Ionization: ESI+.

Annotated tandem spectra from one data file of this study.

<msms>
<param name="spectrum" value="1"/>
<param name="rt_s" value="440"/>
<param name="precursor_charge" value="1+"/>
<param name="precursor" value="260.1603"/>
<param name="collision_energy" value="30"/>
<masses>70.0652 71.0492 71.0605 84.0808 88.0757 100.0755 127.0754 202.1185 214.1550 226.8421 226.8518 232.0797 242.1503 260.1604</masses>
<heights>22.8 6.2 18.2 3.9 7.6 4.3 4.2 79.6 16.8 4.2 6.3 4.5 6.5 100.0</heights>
<assignment>"C4H8N+" "C4H7O+" "C3H7N2+" "C5H10N+" "C4H10NO+" "C5H10NO+" "C7H11O2+" "C8H16N3O3+ (loss of C3H6O)" "C10H20N3O2+ (loss of CH2O2)" "" "" "" "C11H20N3O3+ (loss of H2O)" "precursor"</assignment>
</msms>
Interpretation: Ion C11H22N3O4+, likely [M+H]+ of C11H21N3O4; structure open. Class: Carboxylic acids and derivatives. (p = 0.89)

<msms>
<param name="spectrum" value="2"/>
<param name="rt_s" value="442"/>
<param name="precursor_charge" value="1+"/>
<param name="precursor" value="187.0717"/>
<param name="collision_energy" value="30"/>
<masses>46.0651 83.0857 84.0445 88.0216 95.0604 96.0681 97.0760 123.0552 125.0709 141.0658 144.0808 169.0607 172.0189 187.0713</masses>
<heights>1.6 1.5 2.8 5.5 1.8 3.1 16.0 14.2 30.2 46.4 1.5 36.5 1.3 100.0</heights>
<assignment>"" "" "C4H6NO+" "" "" "" "C5H9N2+ (loss of C2H2O4)" "C6H7N2O+ (loss of CH2O2 + H2O)" "C6H9N2O+ (loss of CH2O3)" "C6H9N2O2+ (loss of CH2O2)" "" "C7H9N2O3+ (loss of H2O)" "" "precursor"</assignment>
</msms>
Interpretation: Ion C7H11N2O4+, likely [M+H]+ of C7H10N2O4; structure open. (p = 0.95).
Ranked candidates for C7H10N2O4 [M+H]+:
  0.45 2,3-dihydroxy-3-(1-methylimidazol-4-yl)propanoic acid, Cn1cnc(C(O)C(O)C(=O)O)c1
  0.06 2,3-dihydroxy-3-(3-methylimidazol-4-yl)propanoic acid, Cn1cncc1C(O)C(O)C(=O)O (in silico)
  0.49 none of these

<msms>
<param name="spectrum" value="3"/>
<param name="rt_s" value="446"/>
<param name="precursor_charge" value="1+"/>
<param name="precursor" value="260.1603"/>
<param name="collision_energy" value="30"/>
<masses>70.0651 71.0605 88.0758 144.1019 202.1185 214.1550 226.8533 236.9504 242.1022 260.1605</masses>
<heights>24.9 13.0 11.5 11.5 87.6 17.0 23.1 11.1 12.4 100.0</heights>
<assignment>"C4H8N+" "C3H7N2+" "C4H10NO+" "C7H14NO2+" "C8H16N3O3+ (loss of C3H6O)" "C10H20N3O2+ (loss of CH2O2)" "" "" "" "precursor"</assignment>
</msms>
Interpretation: Ion C11H22N3O4+, likely [M+H]+ of C11H21N3O4; structure open. (p = 0.86)

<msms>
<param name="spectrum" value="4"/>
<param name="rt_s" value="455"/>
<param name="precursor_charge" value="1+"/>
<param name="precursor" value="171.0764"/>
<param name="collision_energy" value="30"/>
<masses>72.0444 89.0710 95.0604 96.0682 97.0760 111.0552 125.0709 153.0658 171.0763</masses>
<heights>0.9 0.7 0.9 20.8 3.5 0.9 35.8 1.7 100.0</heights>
<assignment>"" "" "" "" "C5H9N2+ (loss of C2H2O3)" "" "C6H9N2O+ (loss of CH2O2)" "C7H9N2O2+ (loss of H2O)" "precursor"</assignment>
</msms>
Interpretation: Ion formula C7H11N2O3+; adduct and structure open. (p = 1.00)

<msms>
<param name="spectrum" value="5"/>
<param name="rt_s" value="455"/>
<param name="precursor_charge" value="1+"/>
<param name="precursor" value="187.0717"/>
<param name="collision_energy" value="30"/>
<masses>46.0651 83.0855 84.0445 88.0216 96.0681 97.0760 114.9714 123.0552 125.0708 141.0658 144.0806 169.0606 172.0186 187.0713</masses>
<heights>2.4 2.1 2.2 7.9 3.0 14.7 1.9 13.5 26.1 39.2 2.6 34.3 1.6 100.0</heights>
<assignment>"C2H8N+" "C6H11+" "C4H6NO+" "" "" "C5H9N2+ (loss of C2H2O4)" "" "C6H7N2O+ (loss of CH2O2 + H2O)" "C6H9N2O+ (loss of CH2O3)" "C6H9N2O2+ (loss of CH2O2)" "" "C7H9N2O3+ (loss of H2O)" "" "precursor"</assignment>
</msms>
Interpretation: Ion C7H11N2O4+, likely [M+H]+ of C7H10N2O4; structure open. (p = 0.94).
Ranked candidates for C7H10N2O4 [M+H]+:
  0.07 2,3-dihydroxy-3-(1-methylimidazol-4-yl)propanoic acid, Cn1cnc(C(O)C(O)C(=O)O)c1
  0.04 Pyroglutamylglycine, O=C(O)CNC(=O)C1CCC(O)=N1
  0.89 none of these

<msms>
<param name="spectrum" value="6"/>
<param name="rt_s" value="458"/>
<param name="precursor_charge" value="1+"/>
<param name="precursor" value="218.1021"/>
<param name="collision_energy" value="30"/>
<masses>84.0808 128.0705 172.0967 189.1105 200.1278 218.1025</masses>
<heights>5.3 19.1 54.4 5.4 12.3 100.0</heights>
<assignment>"C5H10N+" "C6H10NO2+ (loss of C3H6O3)" "C8H14NO3+ (loss of CH2O2)" "" "" "precursor"</assignment>
</msms>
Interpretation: Ion C9H16NO5+, likely [M+H]+ of C9H15NO5; structure open. Class: Carboxylic acids and derivatives. (p = 0.98).
Ranked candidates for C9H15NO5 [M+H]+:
  0.09 O=C(O)C(O)CCN1CCCC1C(=O)O (in silico)
  0.08 CC(O)(CN1CCCC1C(=O)O)C(=O)O (in silico)
  0.83 none of these

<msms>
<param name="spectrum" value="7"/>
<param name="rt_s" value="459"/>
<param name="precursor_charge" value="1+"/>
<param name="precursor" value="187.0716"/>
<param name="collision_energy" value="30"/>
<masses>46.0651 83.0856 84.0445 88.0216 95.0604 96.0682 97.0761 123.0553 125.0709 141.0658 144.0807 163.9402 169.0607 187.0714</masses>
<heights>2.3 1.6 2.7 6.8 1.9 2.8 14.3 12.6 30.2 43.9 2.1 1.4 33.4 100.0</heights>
<assignment>"C2H8N+" "" "C4H6NO+" "" "C5H7N2+ (loss of C2H4O4)" "" "C5H9N2+ (loss of C2H2O4)" "C6H7N2O+ (loss of CH2O2 + H2O)" "C6H9N2O+ (loss of CH2O3)" "C6H9N2O2+ (loss of CH2O2)" "" "" "C7H9N2O3+ (loss of H2O)" "precursor"</assignment>
</msms>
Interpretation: Ion C7H11N2O4+, likely [M+H]+ of C7H10N2O4; structure open. (p = 0.95).
Ranked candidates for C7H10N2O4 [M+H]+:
  0.45 2,3-dihydroxy-3-(1-methylimidazol-4-yl)propanoic acid, Cn1cnc(C(O)C(O)C(=O)O)c1
  0.06 2,3-dihydroxy-3-(3-methylimidazol-4-yl)propanoic acid, Cn1cncc1C(O)C(O)C(=O)O (in silico)
  0.49 none of these

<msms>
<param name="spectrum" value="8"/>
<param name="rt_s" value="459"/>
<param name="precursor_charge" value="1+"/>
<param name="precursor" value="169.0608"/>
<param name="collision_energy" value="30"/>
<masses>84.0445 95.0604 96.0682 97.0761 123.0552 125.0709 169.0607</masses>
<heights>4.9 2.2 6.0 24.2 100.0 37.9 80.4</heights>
<assignment>"C4H6NO+ (loss of C3H3NO2)" "" "" "C5H9N2+ (loss of C2O3)" "C6H7N2O+ (loss of CH2O2)" "C6H9N2O+ (loss of CO2)" "precursor"</assignment>
</msms>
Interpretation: Ion formula C7H9N2O3+; adduct and structure open. Class: Azoles. (p = 1.00)

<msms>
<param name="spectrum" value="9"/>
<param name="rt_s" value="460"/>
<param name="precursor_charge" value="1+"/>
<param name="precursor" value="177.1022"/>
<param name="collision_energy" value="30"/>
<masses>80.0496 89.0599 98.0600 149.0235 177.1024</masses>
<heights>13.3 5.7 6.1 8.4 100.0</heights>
<assignment>"C5H6N+ (loss of C5H7NO)" "" "C5H8NO+ (loss of C5H5N)" "" "precursor"</assignment>
</msms>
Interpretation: Ion C10H13N2O+, likely [M+H]+ of C10H12N2O; structure open. (p = 0.98).
Ranked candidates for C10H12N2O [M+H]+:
  0.48 cotinine, CN1C(=O)CCC1c1cccnc1
  0.52 none of these

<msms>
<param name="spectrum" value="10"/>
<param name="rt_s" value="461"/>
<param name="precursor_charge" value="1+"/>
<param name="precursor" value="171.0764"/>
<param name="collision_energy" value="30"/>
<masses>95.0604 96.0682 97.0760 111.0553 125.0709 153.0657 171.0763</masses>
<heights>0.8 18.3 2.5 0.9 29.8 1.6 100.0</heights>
<assignment>"" "" "C5H9N2+ (loss of C2H2O3)" "" "C6H9N2O+ (loss of CH2O2)" "C7H9N2O2+ (loss of H2O)" "precursor"</assignment>
</msms>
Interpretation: Ion formula C7H11N2O3+; adduct and structure open. (p = 1.00)

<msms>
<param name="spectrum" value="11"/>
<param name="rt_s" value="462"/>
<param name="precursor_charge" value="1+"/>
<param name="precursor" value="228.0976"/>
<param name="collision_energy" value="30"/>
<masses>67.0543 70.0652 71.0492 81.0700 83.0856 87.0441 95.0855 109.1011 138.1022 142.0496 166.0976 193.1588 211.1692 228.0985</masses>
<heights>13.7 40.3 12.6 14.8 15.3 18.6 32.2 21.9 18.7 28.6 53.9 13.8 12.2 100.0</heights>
<assignment>"C5H7+" "C4H8N+" "C4H7O+" "C6H9+" "C6H11+" "C4H7O2+" "C7H11+" "C8H13+" "C7H12N3+ (loss of C2H2O4)" "C6H8NO3+ (loss of C3H6N2O)" "C8H12N3O+ (loss of CH2O3)" "" "" "precursor"</assignment>
</msms>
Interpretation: Ion formula C9H14N3O4+; adduct and structure open. (p = 0.94)

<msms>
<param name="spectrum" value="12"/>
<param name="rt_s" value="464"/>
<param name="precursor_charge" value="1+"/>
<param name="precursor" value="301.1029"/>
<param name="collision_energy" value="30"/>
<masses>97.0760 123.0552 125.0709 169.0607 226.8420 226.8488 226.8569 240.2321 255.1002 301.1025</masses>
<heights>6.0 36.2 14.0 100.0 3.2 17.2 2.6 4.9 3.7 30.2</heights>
<assignment>"C5H9N2+" "C6H7N2O+" "C6H9N2O+" "C7H9N2O3+" "" "" "" "" "" "precursor"</assignment>
</msms>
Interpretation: Ion formula C12H17N2O7+; adduct and structure open. (p = 0.99)

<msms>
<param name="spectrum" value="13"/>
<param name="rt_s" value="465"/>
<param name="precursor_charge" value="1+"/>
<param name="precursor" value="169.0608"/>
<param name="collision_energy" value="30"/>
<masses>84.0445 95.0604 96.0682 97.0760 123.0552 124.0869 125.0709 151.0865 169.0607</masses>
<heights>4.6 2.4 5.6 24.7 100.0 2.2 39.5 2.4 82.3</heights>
<assignment>"C4H6NO+ (loss of C3H3NO2)" "" "" "C5H9N2+ (loss of C2O3)" "C6H7N2O+ (loss of CH2O2)" "" "C6H9N2O+ (loss of CO2)" "" "precursor"</assignment>
</msms>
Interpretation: Ion formula C7H9N2O3+; adduct and structure open. Class: Azoles. (p = 1.00) Co-elutes with 12, which gives this ion as a fragment: possibly formed in the source.

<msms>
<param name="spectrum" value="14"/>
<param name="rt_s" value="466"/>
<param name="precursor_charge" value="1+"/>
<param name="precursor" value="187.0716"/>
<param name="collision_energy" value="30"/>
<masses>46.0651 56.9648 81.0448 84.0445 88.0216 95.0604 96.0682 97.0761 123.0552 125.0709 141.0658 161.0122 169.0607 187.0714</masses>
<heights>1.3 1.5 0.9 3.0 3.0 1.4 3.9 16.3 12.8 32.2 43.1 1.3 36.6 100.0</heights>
<assignment>"" "" "" "C4H6NO+" "" "" "" "C5H9N2+ (loss of C2H2O4)" "C6H7N2O+ (loss of CH2O2 + H2O)" "C6H9N2O+ (loss of CH2O3)" "C6H9N2O2+ (loss of CH2O2)" "" "C7H9N2O3+ (loss of H2O)" "precursor"</assignment>
</msms>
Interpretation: Ion C7H11N2O4+, likely [M+H]+ of C7H10N2O4; structure open. (p = 0.95).
Ranked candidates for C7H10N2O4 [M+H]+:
  0.45 2,3-dihydroxy-3-(1-methylimidazol-4-yl)propanoic acid, Cn1cnc(C(O)C(O)C(=O)O)c1
  0.06 2,3-dihydroxy-3-(3-methylimidazol-4-yl)propanoic acid, Cn1cncc1C(O)C(O)C(=O)O (in silico)
  0.49 none of these

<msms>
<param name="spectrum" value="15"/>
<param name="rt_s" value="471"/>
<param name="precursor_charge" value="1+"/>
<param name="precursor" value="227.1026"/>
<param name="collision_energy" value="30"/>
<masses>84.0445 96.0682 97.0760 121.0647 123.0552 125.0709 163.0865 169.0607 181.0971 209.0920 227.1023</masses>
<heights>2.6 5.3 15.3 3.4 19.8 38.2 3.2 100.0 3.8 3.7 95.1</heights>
<assignment>"" "" "C5H9N2+" "" "C6H7N2O+" "C6H9N2O+" "" "C7H9N2O3+ (loss of C3H6O)" "" "" "precursor"</assignment>
</msms>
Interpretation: Ion C10H15N2O4+, likely [M+H]+ of C10H14N2O4; structure open. (p = 0.93)

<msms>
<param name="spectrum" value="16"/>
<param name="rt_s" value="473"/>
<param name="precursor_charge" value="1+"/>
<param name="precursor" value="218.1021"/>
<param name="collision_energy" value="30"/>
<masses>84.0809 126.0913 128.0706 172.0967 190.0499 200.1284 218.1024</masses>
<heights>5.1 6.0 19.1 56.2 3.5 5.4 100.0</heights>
<assignment>"C5H10N+" "C7H12NO+ (loss of C2H4O4)" "C6H10NO2+ (loss of C3H6O3)" "C8H14NO3+ (loss of CH2O2)" "" "" "precursor"</assignment>
</msms>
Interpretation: Ion C9H16NO5+, likely [M+H]+ of C9H15NO5; structure open. (p = 1.00).
Ranked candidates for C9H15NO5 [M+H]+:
  0.09 O=C(O)C(O)CCN1CCCC1C(=O)O (in silico)
  0.08 CC(O)(CN1CCCC1C(=O)O)C(=O)O (in silico)
  0.83 none of these

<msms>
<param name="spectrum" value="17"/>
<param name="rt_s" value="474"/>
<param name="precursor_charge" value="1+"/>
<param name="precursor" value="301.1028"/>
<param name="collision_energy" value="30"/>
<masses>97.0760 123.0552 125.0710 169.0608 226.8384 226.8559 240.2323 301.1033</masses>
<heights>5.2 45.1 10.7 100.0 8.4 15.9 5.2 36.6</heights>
<assignment>"C5H9N2+" "C6H7N2O+" "C6H9N2O+" "C7H9N2O3+" "" "" "" "precursor"</assignment>
</msms>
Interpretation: Ion formula C12H17N2O7+; adduct and structure open. (p = 0.99)

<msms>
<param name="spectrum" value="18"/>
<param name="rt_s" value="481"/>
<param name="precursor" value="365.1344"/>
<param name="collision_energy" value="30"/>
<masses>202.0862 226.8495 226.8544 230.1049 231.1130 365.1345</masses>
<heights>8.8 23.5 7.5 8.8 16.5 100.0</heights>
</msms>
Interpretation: Not annotated.

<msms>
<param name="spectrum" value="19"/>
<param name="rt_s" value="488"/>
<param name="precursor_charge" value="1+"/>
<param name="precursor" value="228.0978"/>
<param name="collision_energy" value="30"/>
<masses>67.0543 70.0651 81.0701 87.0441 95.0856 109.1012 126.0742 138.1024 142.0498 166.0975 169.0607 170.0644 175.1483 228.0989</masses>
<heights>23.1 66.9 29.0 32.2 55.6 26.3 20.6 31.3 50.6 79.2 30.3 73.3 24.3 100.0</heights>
<assignment>"C5H7+" "C4H8N+" "C6H9+" "C4H7O2+" "C7H11+" "C8H13+" "" "C7H12N3+ (loss of C2H2O4)" "C6H8NO3+ (loss of C3H6N2O)" "C8H12N3O+ (loss of CH2O3)" "C7H9N2O3+ (loss of C2H5NO)" "" "" "precursor"</assignment>
</msms>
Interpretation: Ion formula C9H14N3O4+; adduct and structure open. (p = 0.94)

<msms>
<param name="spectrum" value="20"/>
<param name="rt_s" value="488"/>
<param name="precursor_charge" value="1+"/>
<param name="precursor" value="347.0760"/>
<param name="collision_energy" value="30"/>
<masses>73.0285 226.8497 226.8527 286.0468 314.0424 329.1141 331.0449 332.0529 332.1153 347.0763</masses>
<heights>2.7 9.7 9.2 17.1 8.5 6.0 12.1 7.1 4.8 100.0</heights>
<assignment>"C3H5O2+" "" "" "C15H10O6+•" "C16H10O7+•" "" "C16H11O8+ (loss of CH4)" "C16H12O8+•" "" "precursor"</assignment>
</msms>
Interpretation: Ion C17H15O8+, likely [M+H]+ of C17H14O8; structure open. (p = 0.98).
Ranked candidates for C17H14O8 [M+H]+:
  0.12 Eupatolitin, COc1cc2oc(-c3ccc(O)c(O)c3)c(O)c(=O)c2c(O)c1OC
  0.05 Spinacetin, COc1cc(-c2oc3cc(O)c(OC)c(O)c3c(=O)c2O)ccc1O
  0.05 Syringetin, COc1cc(-c2oc3cc(O)cc(O)c3c(=O)c2O)cc(OC)c1O
  0.05 3',4',5,6-Tetrahydroxy-3,7-dimethoxyflavone, COc1cc2oc(-c3ccc(O)c(O)c3)c(OC)c(=O)c2c(O)c1O
  0.04 5,3',4',5'-Tetrahydroxy-6,7-dimethoxyflavone, COc1cc2oc(-c3cc(O)c(O)c(O)c3)cc(=O)c2c(O)c1OC
  0.69 none of these

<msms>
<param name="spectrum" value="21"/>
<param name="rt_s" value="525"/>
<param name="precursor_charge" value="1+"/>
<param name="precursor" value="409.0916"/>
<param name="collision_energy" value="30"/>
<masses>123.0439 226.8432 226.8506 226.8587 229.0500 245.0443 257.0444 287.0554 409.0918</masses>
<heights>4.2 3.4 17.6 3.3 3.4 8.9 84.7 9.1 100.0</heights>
<assignment>"C7H7O2+" "" "" "" "C13H9O4+" "C13H9O5+" "C14H9O5+" "C15H11O6+" "precursor"</assignment>
</msms>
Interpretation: Ion C22H17O8+, likely [M+H]+ of C22H16O8; structure open. (p = 0.96).
Ranked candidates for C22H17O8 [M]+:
  0.14 Oc1cc(O)c2cc3c4c(c(O)cc3[o+]c2c1)CC(O)C(c1ccc(O)c(O)c1)O4
  0.86 none of these

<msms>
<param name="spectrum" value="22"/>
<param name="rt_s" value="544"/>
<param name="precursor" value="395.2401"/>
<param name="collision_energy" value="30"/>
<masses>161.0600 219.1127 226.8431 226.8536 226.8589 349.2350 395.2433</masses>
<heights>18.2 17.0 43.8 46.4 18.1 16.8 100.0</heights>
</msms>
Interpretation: Not annotated.

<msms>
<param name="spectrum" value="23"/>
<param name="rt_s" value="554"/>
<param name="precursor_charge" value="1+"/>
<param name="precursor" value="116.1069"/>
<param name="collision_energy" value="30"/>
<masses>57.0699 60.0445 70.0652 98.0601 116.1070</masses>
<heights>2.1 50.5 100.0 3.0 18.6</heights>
<assignment>"" "C2H6NO+ (loss of C4H8)" "C4H8N+ (loss of C2H6O)" "" "precursor"</assignment>
</msms>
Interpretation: Ion formula C6H14NO+; adduct and structure open. (p = 1.00)
